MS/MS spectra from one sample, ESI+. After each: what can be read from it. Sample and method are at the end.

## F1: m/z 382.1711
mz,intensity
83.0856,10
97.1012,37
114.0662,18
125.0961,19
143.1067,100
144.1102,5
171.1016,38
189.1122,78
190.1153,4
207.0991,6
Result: C15H28NO10+; most likely C15H24O10 as [M+NH4]+. No structure assigned. Observed at 2.7 min.
Annotated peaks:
  83.0856: C6H11+
  97.1012: C7H13+
  125.0961: C8H13O+
  143.1067: C8H15O2+
  171.1016: C9H15O3+
  189.1122: C9H17O4+

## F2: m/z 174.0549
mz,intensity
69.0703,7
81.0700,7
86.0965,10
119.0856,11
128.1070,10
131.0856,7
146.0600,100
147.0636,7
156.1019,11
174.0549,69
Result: C10H8NO2+; most likely C10H7NO2 as [M+H]+. No structure assigned. Observed at 2.7 min.
Chance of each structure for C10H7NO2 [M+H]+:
  2-quinolinecarboxylic acid, O=C(O)c1ccc2ccccc2n1 (0.17)
  none of these (0.83)
Annotated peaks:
  146.0600: C9H8NO+
  174.0549: C10H8NO2+ precursor

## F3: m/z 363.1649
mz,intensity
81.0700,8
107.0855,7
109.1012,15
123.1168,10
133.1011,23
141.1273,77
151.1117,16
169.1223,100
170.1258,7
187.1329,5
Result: C16H27O9+; most likely C16H26O9 as [M+H]+. No structure assigned. Observed at 2.9 min.
Annotated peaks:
  81.0700: C6H9+
  107.0855: C8H11+
  109.1012: C8H13+
  123.1168: C9H15+
  133.1011: C10H13+
  141.1273: C9H17O+
  151.1117: C10H15O+
  169.1223: C10H17O2+
  187.1329: C10H19O3+

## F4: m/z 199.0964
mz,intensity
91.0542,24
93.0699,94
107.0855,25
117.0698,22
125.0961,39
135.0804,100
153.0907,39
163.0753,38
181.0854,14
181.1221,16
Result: Composition C10H15O4+; not identified further. Observed at 2.7 min.
Annotated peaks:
  91.0542: C7H7+
  93.0699: C7H9+
  107.0855: C8H11+
  117.0698: C9H9+
  125.0961: C8H13O+
  135.0804: C9H11O+
  153.0907: C9H13O2+
  163.0753: C10H11O2+
  181.0854: C10H13O3+

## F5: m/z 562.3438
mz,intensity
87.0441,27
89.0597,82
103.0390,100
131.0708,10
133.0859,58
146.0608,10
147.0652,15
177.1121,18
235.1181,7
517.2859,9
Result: C24H52NO13+; most likely C24H48O13 as [M+NH4]+. No structure assigned. Observed at 2.9 min.
Chance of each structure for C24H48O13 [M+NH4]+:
  CCOC(=O)COCCOCCOCCOCCOCCOCCOCCOCCOCCOCCO (in silico) (0.19)
  COC(=O)CCOCCOCCOCCOCCOCCOCCOCCOCCOCCOCCO (0.03)
  none of these (0.78)
Annotated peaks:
  87.0441: C4H7O2+
  89.0597: C4H9O2+
  103.0390: C4H7O3+
  131.0708: C6H11O3+
  133.0859: C6H13O3+
  147.0652: C6H11O4+
  177.1121: C8H17O4+
  235.1181: C10H19O6+
  517.2859: C22H45O13+

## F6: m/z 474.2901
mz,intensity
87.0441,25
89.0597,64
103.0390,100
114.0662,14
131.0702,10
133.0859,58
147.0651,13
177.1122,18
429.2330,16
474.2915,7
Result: C20H44NO11+; most likely C20H40O11 as [M+NH4]+. No structure assigned. Observed at 2.6 min.
Chance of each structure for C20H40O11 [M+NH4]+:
  CCOC(=O)COCCOCCOCCOCCOCCOCCOCCOCCO (in silico) (0.19)
  none of these (0.81)
Annotated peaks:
  87.0441: C4H7O2+
  89.0597: C4H9O2+
  103.0390: C4H7O3+
  131.0702: C6H11O3+
  133.0859: C6H13O3+
  147.0651: C6H11O4+
  177.1122: C8H17O4+
  429.2330: C18H37O11+
  474.2915: C20H44NO11+ precursor

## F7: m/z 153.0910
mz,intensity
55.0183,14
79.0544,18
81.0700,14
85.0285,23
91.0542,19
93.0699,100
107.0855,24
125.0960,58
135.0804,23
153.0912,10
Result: Composition C9H13O2+; not identified further. Observed at 2.7 min.
Annotated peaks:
  55.0183: C3H3O+
  79.0544: C6H7+
  81.0700: C6H9+
  85.0285: C4H5O2+
  91.0542: C7H7+
  93.0699: C7H9+
  107.0855: C8H11+
  125.0960: C8H13O+
  135.0804: C9H11O+
  153.0912: C9H13O2+ precursor

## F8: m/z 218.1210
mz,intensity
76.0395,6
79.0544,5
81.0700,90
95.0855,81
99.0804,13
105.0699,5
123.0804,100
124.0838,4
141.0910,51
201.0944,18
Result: Best ion formula, uncertain: C10H20NO2S+. Observed at 2.9 min.
Annotated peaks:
  76.0395: C2H6NO2+
  79.0544: C6H7+
  81.0700: C6H9+
  95.0855: C7H11+
  99.0804: C6H11O+
  105.0699: C8H9+
  123.0804: C8H11O+
  141.0910: C8H13O2+
  201.0944: C10H17O2S+

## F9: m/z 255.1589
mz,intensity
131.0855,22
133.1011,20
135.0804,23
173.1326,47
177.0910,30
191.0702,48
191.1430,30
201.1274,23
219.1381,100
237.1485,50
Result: Composition C14H23O4+; not identified further. Observed at 2.8 min.
Annotated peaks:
  131.0855: C10H11+
  133.1011: C10H13+
  135.0804: C9H11O+
  173.1326: C13H17+
  177.0910: C11H13O2+
  191.1430: C13H19O+
  201.1274: C14H17O+
  219.1381: C14H19O2+
  237.1485: C14H21O3+

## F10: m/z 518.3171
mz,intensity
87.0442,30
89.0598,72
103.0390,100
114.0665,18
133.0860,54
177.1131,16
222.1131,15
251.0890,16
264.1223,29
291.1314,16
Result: Composition C22H48NO12+; not identified further. Observed at 2.8 min.
Annotated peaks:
  87.0442: C4H7O2+
  89.0598: C4H9O2+
  103.0390: C4H7O3+
  133.0860: C6H13O3+
  177.1131: C8H17O4+
  222.1131: C12H16NO3+
  264.1223: C14H18NO4+

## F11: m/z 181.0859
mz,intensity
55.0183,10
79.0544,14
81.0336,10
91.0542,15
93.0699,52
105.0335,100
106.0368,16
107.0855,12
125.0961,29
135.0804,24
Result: Composition C10H13O3+; not identified further. Observed at 2.7 min.
Annotated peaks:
  55.0183: C3H3O+
  79.0544: C6H7+
  81.0336: C5H5O+
  91.0542: C7H7+
  93.0699: C7H9+
  105.0335: C7H5O+
  107.0855: C8H11+
  125.0961: C8H13O+
  135.0804: C9H11O+

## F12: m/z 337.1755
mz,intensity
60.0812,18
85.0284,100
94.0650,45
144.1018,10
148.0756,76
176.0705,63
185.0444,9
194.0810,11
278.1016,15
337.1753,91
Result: C17H25N2O5+; most likely C17H24N2O5 as [M+H]+. No structure assigned. Observed at 2.6 min.
Chance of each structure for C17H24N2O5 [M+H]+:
  C[N+](C)(C)CC(CC(=O)[O-])OC(=O)CCC(=O)Nc1ccccc1 (in silico) (0.22)
  none of these (0.78)
Annotated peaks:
  60.0812: C3H10N+
  85.0284: C4H5O2+
  94.0650: C6H8N+
  144.1018: C7H14NO2+
  148.0756: C9H10NO+
  176.0705: C10H10NO2+
  185.0444: C8H9O5+
  194.0810: C10H12NO3+
  278.1016: C14H16NO5+
  337.1753: C17H25N2O5+ precursor

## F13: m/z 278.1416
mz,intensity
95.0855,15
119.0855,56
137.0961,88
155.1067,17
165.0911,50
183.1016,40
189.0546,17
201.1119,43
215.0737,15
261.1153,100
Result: Composition C12H24NO4S+; not identified further. Observed at 2.7 min.
Annotated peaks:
  95.0855: C7H11+
  119.0855: C9H11+
  137.0961: C9H13O+
  155.1067: C9H15O2+
  165.0911: C10H13O2+
  183.1016: C10H15O3+
  201.1119: C10H17O4+
  215.0737: C10H15O3S+
  261.1153: C12H21O4S+

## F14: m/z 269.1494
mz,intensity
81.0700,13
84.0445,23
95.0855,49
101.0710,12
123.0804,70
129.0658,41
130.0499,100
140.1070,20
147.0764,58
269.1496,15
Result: C13H21N2O4+; most likely C13H20N2O4 as [M+H]+. No structure assigned. Likely class: Carboxylic acids and derivatives. Observed at 2.8 min.
Annotated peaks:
  81.0700: C6H9+
  84.0445: C4H6NO+
  95.0855: C7H11+
  101.0710: C4H9N2O+
  123.0804: C8H11O+
  129.0658: C5H9N2O2+
  130.0499: C5H8NO3+
  140.1070: C8H14NO+
  147.0764: C5H11N2O3+
  269.1496: C13H21N2O4+ precursor

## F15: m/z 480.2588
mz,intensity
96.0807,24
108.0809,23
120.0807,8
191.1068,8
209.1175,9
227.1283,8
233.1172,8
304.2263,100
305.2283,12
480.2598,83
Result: C25H38NO8+; most likely C25H37NO8 as [M+H]+. No structure assigned. Observed at 2.7 min.
Annotated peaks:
  96.0807: C6H10N+
  108.0809: C7H10N+
  120.0807: C8H10N+
  191.1068: C12H15O2+
  209.1175: C12H17O3+
  227.1283: C12H19O4+
  233.1172: C14H17O3+
  304.2263: C19H30NO2+
  480.2598: C25H38NO8+ precursor

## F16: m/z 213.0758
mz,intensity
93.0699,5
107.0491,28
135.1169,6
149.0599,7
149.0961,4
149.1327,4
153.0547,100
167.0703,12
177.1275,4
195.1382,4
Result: C10H13O5+; most likely C10H12O5 as [M+H]+. No structure assigned. Observed at 2.9 min.
Annotated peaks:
  93.0699: C7H9+
  107.0491: C7H7O+
  149.0599: C9H9O2+
  153.0547: C8H9O3+
  167.0703: C9H11O3+

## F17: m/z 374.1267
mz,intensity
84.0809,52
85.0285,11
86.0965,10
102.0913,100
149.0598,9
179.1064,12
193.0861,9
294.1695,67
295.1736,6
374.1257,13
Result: C16H24NO7S+; most likely C16H23NO7S as [M+H]+. No structure assigned. Observed at 2.8 min.
Chance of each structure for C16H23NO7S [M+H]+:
  O=C(CCCCc1ccc(O)c(OS(=O)(=O)O)c1)N1CCC(O)CC1 (0.46)
  O=C(CCCCc1ccc(O)c(OS(=O)(=O)O)c1)N1CCCC(O)C1 (in silico) (0.03)
  none of these (0.51)
Annotated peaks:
  84.0809: C5H10N+
  85.0285: C4H5O2+
  86.0965: C5H12N+
  102.0913: C5H12NO+
  149.0598: C9H9O2+
  179.1064: C11H15O2+
  193.0861: C11H13O3+
  294.1695: C16H24NO4+
  374.1257: C16H24NO7S+ precursor

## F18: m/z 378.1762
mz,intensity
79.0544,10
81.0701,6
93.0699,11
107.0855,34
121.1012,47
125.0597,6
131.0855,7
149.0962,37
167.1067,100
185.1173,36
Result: C16H28NO9+; most likely C16H24O9 as [M+NH4]+. No structure assigned. Observed at 2.8 min.
Annotated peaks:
  79.0544: C6H7+
  81.0701: C6H9+
  93.0699: C7H9+
  107.0855: C8H11+
  121.1012: C9H13+
  125.0597: C7H9O2+
  131.0855: C10H11+
  149.0962: C10H13O+
  167.1067: C10H15O2+
  185.1173: C10H17O3+

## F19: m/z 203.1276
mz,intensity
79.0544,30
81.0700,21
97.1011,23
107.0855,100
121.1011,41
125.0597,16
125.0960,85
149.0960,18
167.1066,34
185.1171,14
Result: Composition C10H19O4+; not identified further. Observed at 2.9 min.
Annotated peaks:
  79.0544: C6H7+
  81.0700: C6H9+
  97.1011: C7H13+
  107.0855: C8H11+
  121.1011: C9H13+
  125.0597: C7H9O2+
  125.0960: C8H13O+
  149.0960: C10H13O+
  167.1066: C10H15O2+
  185.1171: C10H17O3+

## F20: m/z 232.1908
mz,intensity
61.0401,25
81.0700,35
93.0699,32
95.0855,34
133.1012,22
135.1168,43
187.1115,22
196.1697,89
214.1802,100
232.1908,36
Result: Composition C12H26NO3+; not identified further. Observed at 2.8 min.
Annotated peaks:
  81.0700: C6H9+
  93.0699: C7H9+
  95.0855: C7H11+
  133.1012: C10H13+
  135.1168: C10H15+
  196.1697: C12H22NO+
  214.1802: C12H24NO2+
  232.1908: C12H26NO3+ precursor

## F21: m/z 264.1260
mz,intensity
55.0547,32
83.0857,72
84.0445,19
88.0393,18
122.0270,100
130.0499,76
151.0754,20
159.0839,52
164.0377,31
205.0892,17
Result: Composition C11H22NO4S+; not identified further. Observed at 2.9 min.
Annotated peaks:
  55.0547: C4H7+
  83.0857: C6H11+
  84.0445: C4H6NO+
  88.0393: C3H6NO2+
  122.0270: C3H8NO2S+
  130.0499: C5H8NO3+
  151.0754: C9H11O2+
  159.0839: C8H15OS+
  164.0377: C5H10NO3S+
  205.0892: C9H17O3S+

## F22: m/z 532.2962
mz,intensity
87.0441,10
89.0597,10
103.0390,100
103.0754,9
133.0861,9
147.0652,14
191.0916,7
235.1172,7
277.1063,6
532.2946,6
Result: C22H46NO13+; most likely C22H42O13 as [M+NH4]+. No structure assigned. Likely class: Carboxylic acids and derivatives. Observed at 2.8 min.
Chance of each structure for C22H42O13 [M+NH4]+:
  COC(=O)CCOCCOCCOCCOCCOCCOCCOCCOCCOCC(=O)O (0.21)
  O=CCOCCOCCOCCOCCOCCOCCOCCOCCOCCOCC(=O)O (0.18)
  COC(=O)COCCOCCOCCOCCOCCOCCOCCOCCOCC(=O)OC (0.06)
  CC(=O)OCCOCCOCCOCCOCCOCCOCCOCCOCCOCC(=O)O (0.06)
  none of these (0.49)
Annotated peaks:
  87.0441: C4H7O2+
  89.0597: C4H9O2+
  103.0390: C4H7O3+
  103.0754: C5H11O2+
  133.0861: C6H13O3+
  147.0652: C6H11O4+
  191.0916: C8H15O5+
  235.1172: C10H19O6+
  277.1063: C15H17O5+
  532.2946: C22H46NO13+ precursor

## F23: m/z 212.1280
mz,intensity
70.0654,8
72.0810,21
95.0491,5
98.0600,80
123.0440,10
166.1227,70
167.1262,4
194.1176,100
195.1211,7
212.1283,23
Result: C11H18NO3+; most likely C11H17NO3 as [M+H]+. No structure assigned. Observed at 2.7 min.
Annotated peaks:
  70.0654: C4H8N+
  72.0810: C4H10N+
  95.0491: C6H7O+
  98.0600: C5H8NO+
  123.0440: C7H7O2+
  166.1227: C10H16NO+
  194.1176: C11H16NO2+
  212.1283: C11H18NO3+ precursor

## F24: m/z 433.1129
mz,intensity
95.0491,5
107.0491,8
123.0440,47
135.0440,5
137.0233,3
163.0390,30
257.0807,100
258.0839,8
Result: Composition C21H21O10+; not identified further. Observed at 2.8 min.
Annotated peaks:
  95.0491: C6H7O+
  107.0491: C7H7O+
  123.0440: C7H7O2+
  135.0440: C8H7O2+
  163.0390: C9H7O3+
  257.0807: C15H13O4+

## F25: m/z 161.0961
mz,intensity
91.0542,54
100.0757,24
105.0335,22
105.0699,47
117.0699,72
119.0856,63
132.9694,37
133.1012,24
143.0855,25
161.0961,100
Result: Composition C11H13O+; not identified further. Observed at 2.7 min.
Chance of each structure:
  3-Phenylpent-4-enal, C=CC(CC=O)c1ccccc1 as [M+H]+ (0.07)
  Loliolide, CC1(C)CC(O)CC2(C)OC(=O)C=C12 as [M+H-2H2O]+ (0.05)
  3,6-dimethyl-2,3-dihydroinden-1-one, Cc1ccc2c(c1)C(=O)CC2C as [M+H]+ (0.03)
  none of these (0.85)
Annotated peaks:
  91.0542: C7H7+
  105.0335: C7H5O+
  105.0699: C8H9+
  117.0699: C9H9+
  119.0856: C9H11+
  133.1012: C10H13+
  143.0855: C11H11+
  161.0961: C11H13O+ precursor

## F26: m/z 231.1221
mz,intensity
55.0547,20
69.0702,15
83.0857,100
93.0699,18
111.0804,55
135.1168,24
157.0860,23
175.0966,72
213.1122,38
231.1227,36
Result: C11H19O5+; most likely C11H18O5 as [M+H]+. No structure assigned. Observed at 2.7 min.
Chance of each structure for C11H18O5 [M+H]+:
  8-(oxiran-2-ylmethoxy)-8-oxooctanoic acid, O=C(O)CCCCCCC(=O)OCC1CO1 (0.28)
  none of these (0.72)
Annotated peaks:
  55.0547: C4H7+
  69.0702: C5H9+
  83.0857: C6H11+
  93.0699: C7H9+
  111.0804: C7H11O+
  135.1168: C10H15+
  157.0860: C8H13O3+
  175.0966: C8H15O4+
  213.1122: C11H17O4+
  231.1227: C11H19O5+ precursor

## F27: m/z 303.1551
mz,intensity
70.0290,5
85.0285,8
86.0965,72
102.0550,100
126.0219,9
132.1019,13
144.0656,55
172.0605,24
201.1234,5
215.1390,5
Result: C13H23N2O6+; most likely C13H22N2O6 as [M+H]+. No structure assigned. Observed at 2.7 min.
Annotated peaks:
  70.0290: C3H4NO+
  85.0285: C4H5O2+
  86.0965: C5H12N+
  102.0550: C4H8NO2+
  132.1019: C6H14NO2+
  144.0656: C6H10NO3+
  172.0605: C7H10NO4+
  201.1234: C9H17N2O3+
  215.1390: C10H19N2O3+

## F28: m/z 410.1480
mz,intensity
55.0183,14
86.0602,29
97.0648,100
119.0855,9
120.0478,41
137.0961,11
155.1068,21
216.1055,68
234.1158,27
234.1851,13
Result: C16H28NO9S+; most likely C16H27NO9S as [M+H]+. No structure assigned. Observed at 2.8 min.
Annotated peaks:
  55.0183: C3H3O+
  86.0602: C4H8NO+
  97.0648: C6H9O+
  119.0855: C9H11+
  120.0478: C4H10NOS+
  137.0961: C9H13O+
  155.1068: C9H15O2+
  216.1055: C10H18NO2S+
  234.1158: C10H20NO3S+
  234.1851: C15H24NO+

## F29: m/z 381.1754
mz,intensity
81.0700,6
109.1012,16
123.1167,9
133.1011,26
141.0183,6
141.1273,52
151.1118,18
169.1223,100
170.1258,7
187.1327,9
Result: C16H29O10+; most likely C16H28O10 as [M+H]+. No structure assigned. Observed at 2.9 min.
Annotated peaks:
  81.0700: C6H9+
  109.1012: C8H13+
  123.1167: C9H15+
  133.1011: C10H13+
  141.0183: C6H5O4+
  141.1273: C9H17O+
  151.1118: C10H15O+
  169.1223: C10H17O2+
  187.1327: C10H19O3+

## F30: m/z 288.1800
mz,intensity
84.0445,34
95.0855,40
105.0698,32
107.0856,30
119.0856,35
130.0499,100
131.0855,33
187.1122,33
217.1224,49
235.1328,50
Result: Composition C14H26NO5+; not identified further. Observed at 2.7 min.
Annotated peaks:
  95.0855: C7H11+
  105.0698: C8H9+
  107.0856: C8H11+
  119.0856: C9H11+
  131.0855: C10H11+
  187.1122: C13H15O+
  217.1224: C14H17O2+
  235.1328: C14H19O3+

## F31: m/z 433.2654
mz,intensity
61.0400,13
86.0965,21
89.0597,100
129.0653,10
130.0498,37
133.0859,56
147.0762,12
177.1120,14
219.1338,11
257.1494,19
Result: C19H37N4O7+; most likely C19H36N4O7 as [M+H]+. No structure assigned. Observed at 2.6 min.
Annotated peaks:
  86.0965: C5H12N+
  89.0597: C4H9O2+
  129.0653: C5H9N2O2+
  130.0498: C5H8NO3+
  133.0859: C6H13O3+
  147.0762: C5H11N2O3+
  177.1120: C8H17O4+
  219.1338: C9H19N2O4+
  257.1494: C12H21N2O4+

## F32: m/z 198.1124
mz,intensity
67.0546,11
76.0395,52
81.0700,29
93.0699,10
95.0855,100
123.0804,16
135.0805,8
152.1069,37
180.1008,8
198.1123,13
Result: Composition C10H16NO3+; not identified further. Observed at 2.9 min.
Chance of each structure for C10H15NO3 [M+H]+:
  Octadienoylglycine, CCCC=CCCC(=O)N=CC(=O)O (0.30)
  none of these (0.70)
Annotated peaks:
  67.0546: C5H7+
  76.0395: C2H6NO2+
  81.0700: C6H9+
  93.0699: C7H9+
  95.0855: C7H11+
  123.0804: C8H11O+
  135.0805: C9H11O+
  152.1069: C9H14NO+
  198.1123: C10H16NO3+ precursor

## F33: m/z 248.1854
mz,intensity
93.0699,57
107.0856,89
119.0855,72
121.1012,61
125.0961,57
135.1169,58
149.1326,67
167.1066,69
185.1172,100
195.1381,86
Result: C12H26NO4+; most likely C12H22O4 as [M+NH4]+. No structure assigned. Observed at 2.9 min.
Annotated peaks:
  93.0699: C7H9+
  107.0856: C8H11+
  119.0855: C9H11+
  121.1012: C9H13+
  125.0961: C8H13O+
  135.1169: C10H15+
  149.1326: C11H17+
  167.1066: C10H15O2+
  185.1172: C10H17O3+
  195.1381: C12H19O2+

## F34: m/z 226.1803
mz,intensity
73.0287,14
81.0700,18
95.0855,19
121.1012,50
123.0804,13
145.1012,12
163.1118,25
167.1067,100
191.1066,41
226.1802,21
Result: Composition C13H24NO2+; not identified further. Observed at 2.8 min.
Annotated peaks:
  73.0287: C3H5O2+
  81.0700: C6H9+
  95.0855: C7H11+
  121.1012: C9H13+
  123.0804: C8H11O+
  145.1012: C11H13+
  163.1118: C11H15O+
  167.1067: C10H15O2+
  226.1802: C13H24NO2+ precursor

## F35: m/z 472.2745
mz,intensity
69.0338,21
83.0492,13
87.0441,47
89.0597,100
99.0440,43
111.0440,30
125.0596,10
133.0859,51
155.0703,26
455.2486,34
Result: C20H42NO11+; most likely C20H38O11 as [M+NH4]+. No structure assigned. Observed at 2.6 min.
Chance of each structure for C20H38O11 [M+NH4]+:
  OCCOCCOCCOCCOC1COC2C(OCCOCCOCCO)COC12 (in silico) (0.12)
  OCCOCCOCCOCCOC=COC=COCCOCCOCCOCCO (in silico) (0.03)
  none of these (0.85)
Annotated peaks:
  69.0338: C4H5O+
  83.0492: C5H7O+
  87.0441: C4H7O2+
  89.0597: C4H9O2+
  99.0440: C5H7O2+
  111.0440: C6H7O2+
  125.0596: C7H9O2+
  133.0859: C6H13O3+
  155.0703: C8H11O3+
  455.2486: C20H39O11+

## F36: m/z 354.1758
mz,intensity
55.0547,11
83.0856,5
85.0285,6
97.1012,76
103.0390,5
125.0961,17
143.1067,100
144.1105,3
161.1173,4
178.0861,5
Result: C14H28NO9+; most likely C14H24O9 as [M+NH4]+. No structure assigned. Observed at 2.7 min.
Annotated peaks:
  55.0547: C4H7+
  83.0856: C6H11+
  85.0285: C4H5O2+
  97.1012: C7H13+
  103.0390: C4H7O3+
  125.0961: C8H13O+
  143.1067: C8H15O2+
  161.1173: C8H17O3+
  178.0861: C10H12NO2+

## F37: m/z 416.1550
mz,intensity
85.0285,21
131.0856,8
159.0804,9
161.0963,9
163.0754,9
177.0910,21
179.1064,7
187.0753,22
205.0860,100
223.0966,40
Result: C18H26NO10+; most likely C18H22O10 as [M+NH4]+. No structure assigned. Observed at 2.8 min.
Annotated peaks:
  85.0285: C4H5O2+
  131.0856: C10H11+
  159.0804: C11H11O+
  161.0963: C11H13O+
  163.0754: C10H11O2+
  177.0910: C11H13O2+
  179.1064: C11H15O2+
  187.0753: C12H11O2+
  205.0860: C12H13O3+
  223.0966: C12H15O4+

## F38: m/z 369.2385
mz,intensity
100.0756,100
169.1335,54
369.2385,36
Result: Best ion formula, uncertain: C19H33N2O5+. Observed at 2.9 min.
Annotated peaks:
  100.0756: C5H10NO+
  169.1335: C9H17N2O+
  369.2385: C19H33N2O5+ precursor

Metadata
Species: Homo sapiens
Instrument: Q Exactive
Preparation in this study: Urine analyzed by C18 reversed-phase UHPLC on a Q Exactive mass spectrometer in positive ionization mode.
This injection: clinical group: type 1 diabetes; material: urine; method: C18 RP-UHPLC positive mode, Q Exactive
Project: SEED Grants - - Urine
Tags: GNPS, Urine, SEED Grants, Metabolomics
